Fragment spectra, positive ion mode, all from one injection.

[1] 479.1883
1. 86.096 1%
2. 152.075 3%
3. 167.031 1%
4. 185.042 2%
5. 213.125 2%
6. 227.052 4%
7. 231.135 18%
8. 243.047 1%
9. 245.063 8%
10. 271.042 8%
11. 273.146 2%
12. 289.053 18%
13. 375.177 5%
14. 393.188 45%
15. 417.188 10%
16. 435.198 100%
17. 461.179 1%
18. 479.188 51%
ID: C22H32NaO10+; most likely C22H32O10 as [M+Na]+. No structure assigned. (p = 0.97). Eluted at 5.8 min.
Ranked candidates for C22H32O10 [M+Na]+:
- CC1=CC(=O)CC(C)(C)C1C=CC(C)OC1OC(COC(=O)CC(=O)O)C(O)C(O)C1O (in silico) 0.16
- other 0.84
Peaks:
- 227.052 C8H12NaO6+
- 231.135 C13H20NaO2+
- 245.063 C8H14NaO7+
- 271.042 C9H12NaO8+
- 289.053 C9H14NaO9+
- 375.177 C19H28NaO6+
- 393.188 C19H30NaO7+
- 417.188 C21H30NaO7+
- 435.198 C21H32NaO8+
- 479.188 precursor

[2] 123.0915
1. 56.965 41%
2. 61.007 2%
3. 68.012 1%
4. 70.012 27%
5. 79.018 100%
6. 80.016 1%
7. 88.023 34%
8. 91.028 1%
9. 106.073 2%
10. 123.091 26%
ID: No confident match or formula. Eluted at 6.2 min.

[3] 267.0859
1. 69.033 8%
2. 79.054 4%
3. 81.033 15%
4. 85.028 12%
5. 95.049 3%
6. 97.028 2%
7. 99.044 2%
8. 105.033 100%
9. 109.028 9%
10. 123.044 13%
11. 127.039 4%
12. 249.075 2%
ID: Level 3: related to the [M+H]+ ion of 4,6-O-Benzylidene-D-glucopyranose, OC1OC2COC(c3ccccc3)OC2C(O)C1O, with -H2 (-2.0157 Da). (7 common, 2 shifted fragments) Likely C13H14O6, observed as [M+H]+. Treat the relationship as a lead only. Eluted at 6.3 min.
Peaks:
- 69.033 C4H5O+
- 79.054 C6H7+
- 81.033 C5H5O+
- 85.028 C4H5O2+
- 97.028 C5H5O2+
- 99.044 C5H7O2+
- 105.033 C7H5O+
- 127.039 C6H7O3+
- 249.075 C13H13O5+

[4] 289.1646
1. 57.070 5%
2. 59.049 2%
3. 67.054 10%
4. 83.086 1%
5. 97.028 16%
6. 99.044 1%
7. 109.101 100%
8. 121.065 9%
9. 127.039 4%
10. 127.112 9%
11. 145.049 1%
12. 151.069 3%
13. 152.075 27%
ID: Ion formula C14H25O6+; adduct and structure open. (p = 1.00). Eluted at 6.3 min.
Peaks:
- 57.070 C4H9+
- 67.054 C5H7+
- 97.028 C5H5O2+
- 109.101 C8H13+
- 121.065 C8H9O+
- 127.112 C8H15O+

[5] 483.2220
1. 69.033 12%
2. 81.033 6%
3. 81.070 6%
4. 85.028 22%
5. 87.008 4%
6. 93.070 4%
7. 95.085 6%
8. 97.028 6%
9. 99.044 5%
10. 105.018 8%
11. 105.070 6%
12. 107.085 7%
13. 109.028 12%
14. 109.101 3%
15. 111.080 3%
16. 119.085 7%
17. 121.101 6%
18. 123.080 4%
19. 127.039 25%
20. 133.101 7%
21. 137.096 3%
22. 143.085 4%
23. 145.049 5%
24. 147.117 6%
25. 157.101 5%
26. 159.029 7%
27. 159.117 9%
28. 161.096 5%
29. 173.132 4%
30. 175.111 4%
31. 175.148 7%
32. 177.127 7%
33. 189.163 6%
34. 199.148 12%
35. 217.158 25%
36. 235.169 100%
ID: Ion formula C24H35O10+; adduct and structure open. Likely class: Prenol lipids. (p = 0.97). Eluted at 6.3 min.
Peaks:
- 69.033 C4H5O+
- 81.033 C5H5O+
- 81.070 C6H9+
- 85.028 C4H5O2+
- 87.008 C3H3O3+
- 93.070 C7H9+
- 95.085 C7H11+
- 97.028 C5H5O2+
- 99.044 C5H7O2+
- 105.018 C3H5O4+
- 105.070 C8H9+
- 107.085 C8H11+
- 109.028 C6H5O2+
- 119.085 C9H11+
- 121.101 C9H13+
- 127.039 C6H7O3+
- 133.101 C10H13+
- 145.049 C6H9O4+
- 147.117 C11H15+
- 157.101 C12H13+
- 159.029 C6H7O5+
- 159.117 C12H15+
- 161.096 C11H13O+
- 175.148 C13H19+
- 177.127 C12H17O+
- 189.163 C14H21+
- 199.148 C15H19+
- 217.158 C15H21O+
- 235.169 C15H23O2+

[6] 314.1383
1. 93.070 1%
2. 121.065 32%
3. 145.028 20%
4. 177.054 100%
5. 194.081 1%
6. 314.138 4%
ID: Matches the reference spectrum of feruloyltyramine. Formula C18H19NO4, ion [M+H]+, structure COc1cc(C=CC(=O)NCCc2ccc(O)cc2)ccc1O. Stereochemistry is not determined. Class: Benzenoids / Phenols. Eluted at 6.5 min.
Peaks:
- 93.070 C7H9+
- 121.065 C8H9O+ from *CCc1ccc(O)cc1
- 145.028 C9H5O2+
- 177.054 C10H9O3+ feruloyl acylium
- 194.081 C10H12NO3+ from *NC(=O)C=Cc1ccc(O)c(OC)c1
- 314.138 precursor

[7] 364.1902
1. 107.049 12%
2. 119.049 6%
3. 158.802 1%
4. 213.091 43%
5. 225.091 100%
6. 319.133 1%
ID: Ion formula C23H26NO3+; adduct and structure open. Likely class: Benzene and substituted derivatives. (p = 0.97). Eluted at 6.5 min.
Peaks:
- 107.049 C7H7O+
- 119.049 C8H7O+
- 213.091 C14H13O2+
- 225.091 C15H13O2+

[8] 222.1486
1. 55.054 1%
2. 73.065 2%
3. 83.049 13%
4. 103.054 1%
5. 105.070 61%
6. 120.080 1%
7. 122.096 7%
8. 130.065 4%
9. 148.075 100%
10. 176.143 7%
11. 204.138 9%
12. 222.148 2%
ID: Ion formula C13H20NO2+; adduct and structure open. Likely class: Fatty Acyls. (p = 1.00). Eluted at 6.8 min.
Peaks:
- 83.049 C5H7O+
- 105.070 C8H9+
- 122.096 C8H12N+
- 148.075 C9H10NO+
- 176.143 C12H18N+
- 204.138 C13H18NO+
- 222.148 precursor

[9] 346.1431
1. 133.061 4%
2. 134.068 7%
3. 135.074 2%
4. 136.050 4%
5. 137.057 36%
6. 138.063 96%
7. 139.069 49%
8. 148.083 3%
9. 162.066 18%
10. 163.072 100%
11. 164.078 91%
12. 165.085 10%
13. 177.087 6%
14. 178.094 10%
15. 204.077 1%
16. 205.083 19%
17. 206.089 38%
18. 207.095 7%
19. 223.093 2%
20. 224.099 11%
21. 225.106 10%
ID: No annotation. Eluted at 6.9 min.

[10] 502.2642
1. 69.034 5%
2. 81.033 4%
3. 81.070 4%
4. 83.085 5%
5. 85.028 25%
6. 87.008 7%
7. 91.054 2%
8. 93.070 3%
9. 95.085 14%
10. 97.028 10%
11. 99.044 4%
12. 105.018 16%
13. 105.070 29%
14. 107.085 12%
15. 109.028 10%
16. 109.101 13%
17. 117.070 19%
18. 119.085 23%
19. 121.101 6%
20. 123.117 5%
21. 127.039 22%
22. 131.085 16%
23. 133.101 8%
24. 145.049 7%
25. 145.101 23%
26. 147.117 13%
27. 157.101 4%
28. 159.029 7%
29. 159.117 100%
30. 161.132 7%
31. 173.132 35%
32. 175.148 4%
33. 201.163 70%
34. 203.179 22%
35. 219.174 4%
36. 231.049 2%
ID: C24H40NO10+; most likely C24H36O10 as [M+NH4]+. No structure assigned. Likely class: Prenol lipids. (p = 0.98). Eluted at 7.1 min.
Peaks:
- 69.034 C4H5O+
- 81.070 C6H9+
- 83.085 C6H11+
- 85.028 C4H5O2+
- 87.008 C3H3O3+
- 95.085 C7H11+
- 97.028 C5H5O2+
- 99.044 C5H7O2+
- 105.018 C3H5O4+
- 105.070 C8H9+
- 107.085 C8H11+
- 109.028 C6H5O2+
- 109.101 C8H13+
- 117.070 C9H9+
- 119.085 C9H11+
- 121.101 C9H13+
- 123.117 C9H15+
- 127.039 C6H7O3+
- 131.085 C10H11+
- 133.101 C10H13+
- 145.049 C6H9O4+
- 145.101 C11H13+
- 147.117 C11H15+
- 157.101 C12H13+
- 159.029 C6H7O5+
- 159.117 C12H15+
- 161.132 C12H17+
- 173.132 C13H17+
- 201.163 C15H21+
- 203.179 C15H23+

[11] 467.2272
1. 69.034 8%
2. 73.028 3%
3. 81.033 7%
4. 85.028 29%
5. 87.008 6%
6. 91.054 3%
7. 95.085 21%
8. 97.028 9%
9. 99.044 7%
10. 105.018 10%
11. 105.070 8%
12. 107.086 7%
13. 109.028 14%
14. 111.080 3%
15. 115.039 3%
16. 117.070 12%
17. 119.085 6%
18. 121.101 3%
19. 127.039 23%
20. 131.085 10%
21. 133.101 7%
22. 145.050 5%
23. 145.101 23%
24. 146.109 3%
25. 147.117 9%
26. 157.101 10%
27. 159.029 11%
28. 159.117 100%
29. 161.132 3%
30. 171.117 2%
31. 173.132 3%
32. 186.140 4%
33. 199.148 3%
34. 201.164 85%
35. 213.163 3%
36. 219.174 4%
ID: Ion formula C24H35O9+; adduct and structure open. Likely class: Prenol lipids. (p = 0.99). Eluted at 7.1 min.
Peaks:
- 69.034 C4H5O+
- 81.033 C5H5O+
- 85.028 C4H5O2+
- 87.008 C3H3O3+
- 95.085 C7H11+
- 97.028 C5H5O2+
- 99.044 C5H7O2+
- 105.018 C3H5O4+
- 105.070 C8H9+
- 107.086 C8H11+
- 109.028 C6H5O2+
- 117.070 C9H9+
- 119.085 C9H11+
- 127.039 C6H7O3+
- 131.085 C10H11+
- 133.101 C10H13+
- 145.050 C6H9O4+
- 145.101 C11H13+
- 147.117 C11H15+
- 157.101 C12H13+
- 159.029 C6H7O5+
- 159.117 C12H15+
- 201.164 C15H21+

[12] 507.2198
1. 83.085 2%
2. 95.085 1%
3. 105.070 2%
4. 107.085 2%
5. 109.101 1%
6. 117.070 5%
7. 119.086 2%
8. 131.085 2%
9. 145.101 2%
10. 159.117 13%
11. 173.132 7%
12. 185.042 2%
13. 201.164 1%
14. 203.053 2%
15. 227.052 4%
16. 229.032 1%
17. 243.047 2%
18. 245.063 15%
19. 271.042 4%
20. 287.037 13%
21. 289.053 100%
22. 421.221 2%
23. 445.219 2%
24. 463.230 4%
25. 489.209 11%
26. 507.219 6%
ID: C24H36NaO10+; most likely C24H36O10 as [M+Na]+. No structure assigned. Likely class: Prenol lipids. (p = 0.99). Eluted at 7.1 min.
Peaks:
- 117.070 C9H9+
- 159.117 C12H15+
- 173.132 C13H17+
- 245.063 C8H14NaO7+
- 271.042 C9H12NaO8+
- 287.037 C9H12NaO9+
- 289.053 C9H14NaO9+
- 489.209 C24H34NaO9+
- 507.219 precursor

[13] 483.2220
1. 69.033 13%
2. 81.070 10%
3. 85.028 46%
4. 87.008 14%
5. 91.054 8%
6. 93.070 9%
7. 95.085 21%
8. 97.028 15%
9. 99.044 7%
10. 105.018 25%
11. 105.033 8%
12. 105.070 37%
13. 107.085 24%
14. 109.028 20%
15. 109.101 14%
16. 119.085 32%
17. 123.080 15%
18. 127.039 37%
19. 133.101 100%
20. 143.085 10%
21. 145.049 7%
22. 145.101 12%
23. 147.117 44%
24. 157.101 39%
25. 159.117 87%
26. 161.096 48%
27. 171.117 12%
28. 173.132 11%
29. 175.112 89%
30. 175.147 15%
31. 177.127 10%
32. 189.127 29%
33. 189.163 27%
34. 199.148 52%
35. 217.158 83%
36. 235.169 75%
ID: Ion formula C24H35O10+; adduct and structure open. Likely class: Prenol lipids. (p = 0.99). Eluted at 7.3 min.
Peaks:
- 69.033 C4H5O+
- 81.070 C6H9+
- 85.028 C4H5O2+
- 87.008 C3H3O3+
- 91.054 C7H7+
- 93.070 C7H9+
- 95.085 C7H11+
- 97.028 C5H5O2+
- 99.044 C5H7O2+
- 105.018 C3H5O4+
- 105.033 C7H5O+
- 105.070 C8H9+
- 107.085 C8H11+
- 109.028 C6H5O2+
- 109.101 C8H13+
- 119.085 C9H11+
- 123.080 C8H11O+
- 127.039 C6H7O3+
- 133.101 C10H13+
- 143.085 C11H11+
- 145.049 C6H9O4+
- 145.101 C11H13+
- 147.117 C11H15+
- 157.101 C12H13+
- 159.117 C12H15+
- 161.096 C11H13O+
- 171.117 C13H15+
- 173.132 C13H17+
- 175.112 C12H15O+
- 175.147 C13H19+
- 177.127 C12H17O+
- 189.127 C13H17O+
- 189.163 C14H21+
- 199.148 C15H19+
- 217.158 C15H21O+
- 235.169 C15H23O2+

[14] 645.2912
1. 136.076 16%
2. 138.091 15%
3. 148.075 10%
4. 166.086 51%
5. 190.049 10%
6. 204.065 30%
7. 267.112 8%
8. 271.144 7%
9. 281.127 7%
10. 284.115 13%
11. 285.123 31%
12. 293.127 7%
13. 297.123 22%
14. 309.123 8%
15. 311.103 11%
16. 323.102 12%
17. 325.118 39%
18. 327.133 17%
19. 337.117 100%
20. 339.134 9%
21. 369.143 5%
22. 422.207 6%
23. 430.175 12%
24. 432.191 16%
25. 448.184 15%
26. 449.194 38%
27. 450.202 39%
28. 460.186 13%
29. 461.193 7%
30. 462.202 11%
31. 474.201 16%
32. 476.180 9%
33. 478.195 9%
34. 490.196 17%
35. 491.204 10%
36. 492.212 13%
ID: C35H41N4O8+; most likely C35H40N4O8 as [M+H]+. No structure assigned. (p = 0.98). Eluted at 7.7 min.
Ranked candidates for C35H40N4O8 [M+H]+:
- C=CC1=C(C)C(Cc2[nH]c(C3c4[nH]c(Cc5[nH]c(C=O)c(C)c5CCO)c(C)c4C(=O)C3C(=O)OC)c(CCC(=O)O)c2C)NC1=O 0.48
- other 0.52
Peaks:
- 136.076 C8H10NO+
- 138.091 C8H12NO+
- 148.075 C9H10NO+
- 166.086 C9H12NO2+
- 190.049 C10H8NO3+
- 204.065 C11H10NO3+
- 267.112 C16H15N2O2+
- 271.144 C16H19N2O2+
- 281.127 C17H17N2O2+
- 284.115 C16H16N2O3+•
- 285.123 C16H17N2O3+
- 297.123 C17H17N2O3+
- 309.123 C18H17N2O3+
- 311.103 C17H15N2O4+
- 323.102 C18H15N2O4+
- 325.118 C18H17N2O4+
- 327.133 C18H19N2O4+
- 337.117 C19H17N2O4+
- 339.134 C19H19N2O4+
- 369.143 C20H21N2O5+
- 422.207 C24H28N3O4+
- 430.175 C25H24N3O4+
- 432.191 C25H26N3O4+
- 448.184 C22H28N2O8+•
- 449.194 C25H27N3O5+•
- 450.202 C25H28N3O5+
- 460.186 C26H26N3O5+
- 462.202 C26H28N3O5+
- 474.201 C27H28N3O5+
- 476.180 C26H26N3O6+
- 478.195 C26H28N3O6+
- 490.196 C27H28N3O6+
- 491.204 C27H29N3O6+•
- 492.212 C27H30N3O6+

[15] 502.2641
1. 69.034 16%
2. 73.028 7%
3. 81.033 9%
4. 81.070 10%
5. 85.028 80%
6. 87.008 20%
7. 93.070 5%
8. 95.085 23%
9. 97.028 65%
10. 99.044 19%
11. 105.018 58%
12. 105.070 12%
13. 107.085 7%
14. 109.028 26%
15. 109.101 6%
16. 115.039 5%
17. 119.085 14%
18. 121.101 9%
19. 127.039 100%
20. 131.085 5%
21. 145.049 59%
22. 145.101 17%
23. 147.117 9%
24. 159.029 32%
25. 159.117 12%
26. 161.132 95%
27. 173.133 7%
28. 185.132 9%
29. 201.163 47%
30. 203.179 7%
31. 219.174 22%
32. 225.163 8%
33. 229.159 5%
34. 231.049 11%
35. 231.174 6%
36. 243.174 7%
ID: C24H40NO10+; most likely C24H36O10 as [M+NH4]+. No structure assigned. (p = 0.96). Eluted at 7.7 min.
Peaks:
- 69.034 C4H5O+
- 73.028 C3H5O2+
- 81.033 C5H5O+
- 81.070 C6H9+
- 85.028 C4H5O2+
- 87.008 C3H3O3+
- 93.070 C7H9+
- 95.085 C7H11+
- 97.028 C5H5O2+
- 99.044 C5H7O2+
- 105.018 C3H5O4+
- 105.070 C8H9+
- 107.085 C8H11+
- 109.028 C6H5O2+
- 109.101 C8H13+
- 115.039 C5H7O3+
- 119.085 C9H11+
- 121.101 C9H13+
- 127.039 C6H7O3+
- 131.085 C10H11+
- 145.049 C6H9O4+
- 145.101 C11H13+
- 147.117 C11H15+
- 159.029 C6H7O5+
- 159.117 C12H15+
- 161.132 C12H17+
- 173.133 C13H17+
- 185.132 C14H17+
- 201.163 C15H21+
- 203.179 C15H23+
- 219.174 C15H23O+
- 225.163 C17H21+
- 229.159 C16H21O+
- 231.174 C16H23O+
- 243.174 C17H23O+

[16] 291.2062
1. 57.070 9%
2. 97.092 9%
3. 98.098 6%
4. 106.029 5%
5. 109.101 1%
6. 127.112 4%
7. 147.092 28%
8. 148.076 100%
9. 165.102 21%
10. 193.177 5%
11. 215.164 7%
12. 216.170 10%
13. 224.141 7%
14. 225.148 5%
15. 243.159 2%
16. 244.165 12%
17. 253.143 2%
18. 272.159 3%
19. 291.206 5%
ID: C17H27N2O2+; most likely C17H26N2O2 as [M+H]+. No structure assigned. (p = 0.96). Eluted at 8.2 min.
Ranked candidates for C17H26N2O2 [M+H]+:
- CCCCCCCC(=O)NCCCC(=O)c1cccnc1 (in silico) 0.16
- other 0.84
Peaks:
- 57.070 C4H9+
- 106.029 C6H4NO+
- 127.112 C8H15O+
- 147.092 C9H11N2+
- 148.076 C9H10NO+
- 165.102 C9H13N2O+
- 291.206 precursor

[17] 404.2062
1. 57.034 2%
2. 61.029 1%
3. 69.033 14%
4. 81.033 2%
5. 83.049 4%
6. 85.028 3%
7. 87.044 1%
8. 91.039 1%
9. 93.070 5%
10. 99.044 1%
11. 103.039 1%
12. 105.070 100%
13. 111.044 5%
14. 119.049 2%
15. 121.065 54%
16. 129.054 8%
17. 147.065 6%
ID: C22H30NO6+; most likely C22H26O6 as [M+NH4]+. No structure assigned. (p = 0.98). Eluted at 8.7 min.
Ranked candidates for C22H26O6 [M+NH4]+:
- Cc1ccc(C2OC3COC(c4ccc(C)cc4)OC3C(C(O)CO)O2)cc1 0.47
- Cc1ccc(C2OCC(C(O)C(O)C3COC(c4ccc(C)cc4)O3)O2)cc1 0.09
- Cc1ccccc1C1OC2COC(c3ccccc3C)OC2C(C(O)CO)O1 0.04
- Cc1ccc(C2OCC(C3OC(c4ccc(C)cc4)OC3C(O)CO)O2)cc1 0.03
- other 0.37
Peaks:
- 69.033 C4H5O+
- 93.070 C7H9+
- 105.070 C8H9+
- 111.044 C6H7O2+
- 121.065 C8H9O+
- 129.054 C6H9O3+
- 147.065 C6H11O4+

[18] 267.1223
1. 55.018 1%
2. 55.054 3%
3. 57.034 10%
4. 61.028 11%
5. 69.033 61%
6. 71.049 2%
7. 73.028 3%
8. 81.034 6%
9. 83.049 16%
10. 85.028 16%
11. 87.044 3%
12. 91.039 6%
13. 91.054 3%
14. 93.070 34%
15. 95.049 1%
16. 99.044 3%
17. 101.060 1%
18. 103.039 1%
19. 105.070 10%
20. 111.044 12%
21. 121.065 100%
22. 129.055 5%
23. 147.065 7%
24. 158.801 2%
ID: Ion formula C14H19O5+; adduct and structure open. (p = 1.00). Eluted at 8.7 min.
Ranked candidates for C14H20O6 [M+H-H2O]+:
- Cc1ccc(C2OC(CO)C(O)C(C(O)CO)O2)cc1 0.06
- Cc1ccc(C2OCC(O)C(C(O)C(O)CO)O2)cc1 0.06
- other 0.88
Peaks:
- 57.034 C3H5O+
- 61.028 C2H5O2+
- 69.033 C4H5O+
- 81.034 C5H5O+
- 83.049 C5H7O+
- 85.028 C4H5O2+
- 91.039 C3H7O3+
- 93.070 C7H9+
- 105.070 C8H9+
- 111.044 C6H7O2+
- 121.065 C8H9O+
- 129.055 C6H9O3+
- 147.065 C6H11O4+

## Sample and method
Source: Nicotiana benthamiana
Instrument: Q Exactive
Treatment: fed cinnamic acid-d6
Genotype: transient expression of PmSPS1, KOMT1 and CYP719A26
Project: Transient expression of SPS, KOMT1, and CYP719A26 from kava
